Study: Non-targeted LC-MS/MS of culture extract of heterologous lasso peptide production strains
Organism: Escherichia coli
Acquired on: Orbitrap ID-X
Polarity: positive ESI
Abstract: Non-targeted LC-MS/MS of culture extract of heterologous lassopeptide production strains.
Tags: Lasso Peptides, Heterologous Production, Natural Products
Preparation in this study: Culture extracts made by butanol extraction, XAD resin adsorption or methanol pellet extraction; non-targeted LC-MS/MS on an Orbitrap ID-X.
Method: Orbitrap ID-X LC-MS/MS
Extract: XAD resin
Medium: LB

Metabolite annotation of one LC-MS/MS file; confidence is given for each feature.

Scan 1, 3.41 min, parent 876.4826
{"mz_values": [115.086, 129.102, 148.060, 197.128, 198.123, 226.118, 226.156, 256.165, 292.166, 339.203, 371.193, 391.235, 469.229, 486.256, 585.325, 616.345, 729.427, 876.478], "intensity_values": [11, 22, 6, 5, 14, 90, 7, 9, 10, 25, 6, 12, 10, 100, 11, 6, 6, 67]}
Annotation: Ion C41H66N9O12+, likely [M+H]+ of C41H65N9O12; structure open. (p = 0.93).
Assigned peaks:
  876.478 C41H66N9O12+ (precursor)
  292.166 C15H22N3O3+
  256.165 C12H22N3O3+
  226.156 C11H20N3O2+
  226.118 C10H16N3O3+
  198.123 C9H16N3O2+
  197.128 C10H17N2O2+
  148.060 C5H10NO4+
  129.102 C6H13N2O+
  115.086 C5H11N2O+

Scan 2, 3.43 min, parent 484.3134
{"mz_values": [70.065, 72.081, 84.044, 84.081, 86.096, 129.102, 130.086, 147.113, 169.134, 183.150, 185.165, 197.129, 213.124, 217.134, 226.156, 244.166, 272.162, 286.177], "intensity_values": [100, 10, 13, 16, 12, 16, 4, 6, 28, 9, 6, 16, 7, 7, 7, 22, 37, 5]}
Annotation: Ion C23H42N5O6+, likely [M+H]+ of C23H41N5O6; structure open. Class: Polypeptides. (p = 0.93).
Assigned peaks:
  244.166 C11H22N3O3+
  226.156 C11H20N3O2+
  217.134 C13H17N2O+
  213.124 C10H17N2O3+
  197.129 C10H17N2O2+
  185.165 C10H21N2O+
  183.150 C10H19N2O+
  169.134 C9H17N2O+
  147.113 C6H15N2O2+
  129.102 C6H13N2O+
  86.096 C5H12N+
  84.081 C5H10N+
  84.044 C4H6NO+
  72.081 C4H10N+
  70.065 C4H8N+

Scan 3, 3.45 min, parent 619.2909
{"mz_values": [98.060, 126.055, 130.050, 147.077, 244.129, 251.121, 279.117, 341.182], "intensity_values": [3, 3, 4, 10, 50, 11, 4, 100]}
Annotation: Ion C29H43N6O7S+, likely [M+H]+ of C29H42N6O7S; structure open. Class: Polypeptides. (p = 0.98).
Assigned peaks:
  341.182 C15H25N4O5+
  251.121 C13H19N2OS+
  244.129 C10H18N3O4+
  147.077 C5H11N2O3+
Chance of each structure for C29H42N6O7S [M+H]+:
  0.22 CSCCC(N)C(=O)NC(Cc1ccccc1)C(=O)N1CCCC1C(=O)N1CCCC1C(=O)NC(CCC(N)=O)C(=O)O (in silico)
  0.78 something else

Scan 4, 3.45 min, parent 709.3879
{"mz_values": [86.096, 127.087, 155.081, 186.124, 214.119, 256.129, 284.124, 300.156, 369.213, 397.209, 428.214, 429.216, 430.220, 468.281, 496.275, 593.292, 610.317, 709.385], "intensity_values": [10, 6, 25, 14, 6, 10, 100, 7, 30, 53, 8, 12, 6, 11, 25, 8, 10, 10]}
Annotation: Ion C32H53N8O10+, likely [M+H]+ of C32H52N8O10; structure open. Class: Carboxylic acids and derivatives. (p = 0.94).
Assigned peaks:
  709.385 C32H53N8O10+ (precursor)
  610.317 C27H44N7O9+ (C5H9NO lost)
  593.292 C27H41N6O9+
  496.275 C23H38N5O7+
  428.214 C18H30N5O7+
  256.129 C11H18N3O4+
  214.119 C9H16N3O3+
  186.124 C8H16N3O2+
  155.081 C7H11N2O2+
  127.087 C6H11N2O+
  86.096 C5H12N+

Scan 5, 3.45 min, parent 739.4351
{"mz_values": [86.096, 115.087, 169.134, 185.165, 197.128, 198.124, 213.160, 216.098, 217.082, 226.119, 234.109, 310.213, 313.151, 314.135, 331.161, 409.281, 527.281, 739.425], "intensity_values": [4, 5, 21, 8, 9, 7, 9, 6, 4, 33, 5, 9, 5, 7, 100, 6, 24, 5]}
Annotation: Ion C34H59N8O10+, likely [M+H]+ of C34H58N8O10; structure open. (p = 0.94).
Assigned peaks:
  527.281 C23H39N6O8+
  310.213 C16H28N3O3+
  234.109 C8H16N3O5+
  226.119 C10H16N3O3+
  217.082 C8H13N2O5+
  216.098 C8H14N3O4+
  213.160 C11H21N2O2+
  198.124 C9H16N3O2+
  197.128 C10H17N2O2+
  185.165 C10H21N2O+
  169.134 C9H17N2O+
  115.087 C5H11N2O+

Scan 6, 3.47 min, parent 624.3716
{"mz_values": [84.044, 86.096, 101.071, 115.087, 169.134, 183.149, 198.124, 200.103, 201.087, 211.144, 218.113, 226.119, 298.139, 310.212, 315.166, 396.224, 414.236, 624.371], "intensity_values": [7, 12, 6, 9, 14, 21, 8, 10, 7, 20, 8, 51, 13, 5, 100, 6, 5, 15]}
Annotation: Ion C29H50N7O8+, likely [M+H]+ of C29H49N7O8; structure open. Class: Polypeptides. (p = 1.00).
Assigned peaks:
  624.371 C29H50N7O8+ (precursor)
  396.224 C18H30N5O5+
  315.166 C13H23N4O5+
  310.212 C16H28N3O3+
  298.139 C13H20N3O5+
  226.119 C10H16N3O3+
  218.113 C8H16N3O4+
  211.144 C11H19N2O2+
  201.087 C8H13N2O4+
  200.103 C8H14N3O3+
  198.124 C9H16N3O2+
  183.149 C10H19N2O+
  169.134 C9H17N2O+
  115.087 C5H11N2O+
  101.071 C4H9N2O+
  86.096 C5H12N+
  84.044 C4H6NO+

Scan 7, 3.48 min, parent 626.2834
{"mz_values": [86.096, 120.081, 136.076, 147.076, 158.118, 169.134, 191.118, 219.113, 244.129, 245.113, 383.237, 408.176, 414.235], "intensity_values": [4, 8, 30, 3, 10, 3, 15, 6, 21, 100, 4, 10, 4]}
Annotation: Ion C31H40N5O9+, likely [M+H]+ of C31H39N5O9; structure open. Class: Polypeptides. (p = 0.97).
Assigned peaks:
  414.235 C18H32N5O6+
  408.176 C19H26N3O7+
  245.113 C10H17N2O5+
  244.129 C10H18N3O4+
  219.113 C12H15N2O2+
  191.118 C11H15N2O+
  158.118 C8H16NO2+
  136.076 C8H10NO+
  120.081 C8H10N+
Chance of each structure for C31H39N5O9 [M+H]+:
  0.19 CC(N)C(=O)NC(Cc1ccccc1)C(=O)NC(Cc1ccc(O)cc1)C(=O)N1CCCC1C(=O)NC(CCC(=O)O)C(=O)O (in silico)
  0.81 something else

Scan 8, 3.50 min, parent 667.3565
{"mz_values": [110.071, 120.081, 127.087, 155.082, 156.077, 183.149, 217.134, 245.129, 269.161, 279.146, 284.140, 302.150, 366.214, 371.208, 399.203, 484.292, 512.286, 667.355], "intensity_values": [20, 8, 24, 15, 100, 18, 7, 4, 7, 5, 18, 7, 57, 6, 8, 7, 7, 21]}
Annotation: Ion C33H47N8O7+, likely [M+H]+ of C33H46N8O7; structure open. Class: Polypeptides. (p = 0.96).
Assigned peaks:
  667.355 C33H47N8O7+ (precursor)
  512.286 C27H38N5O5+
  484.292 C26H38N5O4+
  371.208 C20H27N4O3+
  366.214 C17H28N5O4+
  302.150 C16H20N3O3+
  284.140 C16H18N3O2+
  279.146 C13H19N4O3+
  269.161 C12H21N4O3+
  245.129 C14H17N2O2+
  217.134 C13H17N2O+
  183.149 C10H19N2O+
  156.077 C6H10N3O2+
  155.082 C7H11N2O2+
  127.087 C6H11N2O+
  120.081 C8H10N+
  110.071 C5H8N3+

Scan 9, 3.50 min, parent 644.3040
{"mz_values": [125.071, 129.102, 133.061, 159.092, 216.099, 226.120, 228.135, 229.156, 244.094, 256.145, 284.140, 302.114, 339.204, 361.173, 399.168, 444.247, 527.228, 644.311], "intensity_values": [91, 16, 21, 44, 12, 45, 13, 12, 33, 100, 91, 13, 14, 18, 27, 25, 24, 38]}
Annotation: Ion C30H42N7O9+, likely [M+H]+ of C30H41N7O9; structure open. Class: Polypeptides. (p = 0.95).
Assigned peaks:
  644.311 C30H42N7O9+ (precursor)
  399.168 C22H25NO6+•
  256.145 C15H18N3O+
  244.094 C10H10N7O+
  229.156 C11H21N2O3+
  159.092 C10H11N2+
  133.061 C4H9N2O3+
  129.102 C6H13N2O+
  125.071 C6H9N2O+
Chance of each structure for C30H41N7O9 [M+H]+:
  0.20 CC(C)C(NC(=O)C(CCC(N)=O)NC(=O)C(CC(=O)O)NC(=O)C(Cc1c[nH]c2ccccc12)NC(=O)C1CCCN1)C(=O)O (in silico)
  0.80 something else

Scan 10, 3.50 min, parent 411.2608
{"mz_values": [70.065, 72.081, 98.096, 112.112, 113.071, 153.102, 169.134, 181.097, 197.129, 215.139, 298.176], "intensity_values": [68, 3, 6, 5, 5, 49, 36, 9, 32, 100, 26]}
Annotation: Ion C20H35N4O5+, likely [M+H]+ of C20H34N4O5; structure open. Class: Polypeptides. (p = 0.98).
Assigned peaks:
  298.176 C14H24N3O4+
  215.139 C10H19N2O3+
  197.129 C10H17N2O2+
  181.097 C9H13N2O2+
  169.134 C9H17N2O+
  153.102 C8H13N2O+
  113.071 C5H9N2O+
  112.112 C7H14N+
  98.096 C6H12N+
  70.065 C4H8N+

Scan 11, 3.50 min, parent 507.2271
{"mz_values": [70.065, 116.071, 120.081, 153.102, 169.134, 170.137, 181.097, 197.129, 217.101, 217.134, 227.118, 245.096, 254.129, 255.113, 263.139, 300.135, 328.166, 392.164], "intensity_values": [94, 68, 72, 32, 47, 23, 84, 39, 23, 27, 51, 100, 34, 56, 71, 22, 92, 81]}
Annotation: Ion C24H35N4O6S+, likely [M+H]+ of C24H34N4O6S; structure open. Class: Polypeptides. (p = 0.96).
Assigned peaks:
  392.164 C19H26N3O4S+
  328.166 C18H22N3O3+
  300.135 C16H18N3O3+
  263.139 C14H19N2O3+
  254.129 C15H16N3O+
  217.134 C13H17N2O+
  197.129 C10H17N2O2+
  181.097 C9H13N2O2+
  169.134 C9H17N2O+
  153.102 C8H13N2O+
  120.081 C8H10N+
  116.071 C5H10NO2+
  70.065 C4H8N+
Chance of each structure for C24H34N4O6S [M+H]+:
  0.11 CS(=O)CCC(N)C(=O)N1CCCC1C(=O)NC(Cc1ccccc1)C(=O)N1CCCC1C(=O)O (in silico)
  0.89 something else

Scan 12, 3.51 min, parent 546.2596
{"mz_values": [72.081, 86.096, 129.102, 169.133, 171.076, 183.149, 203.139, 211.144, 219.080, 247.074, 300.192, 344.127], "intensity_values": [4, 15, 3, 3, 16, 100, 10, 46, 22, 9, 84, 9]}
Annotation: Ion C23H40N5O8S+, likely [M+H]+ of C23H39N5O8S; structure open. Class: Polypeptides. (p = 0.99).
Assigned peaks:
  344.127 C14H22N3O5S+
  300.192 C14H26N3O4+
  211.144 C11H19N2O2+
  203.139 C9H19N2O3+
  183.149 C10H19N2O+
  171.076 C7H11N2O3+
  86.096 C5H12N+
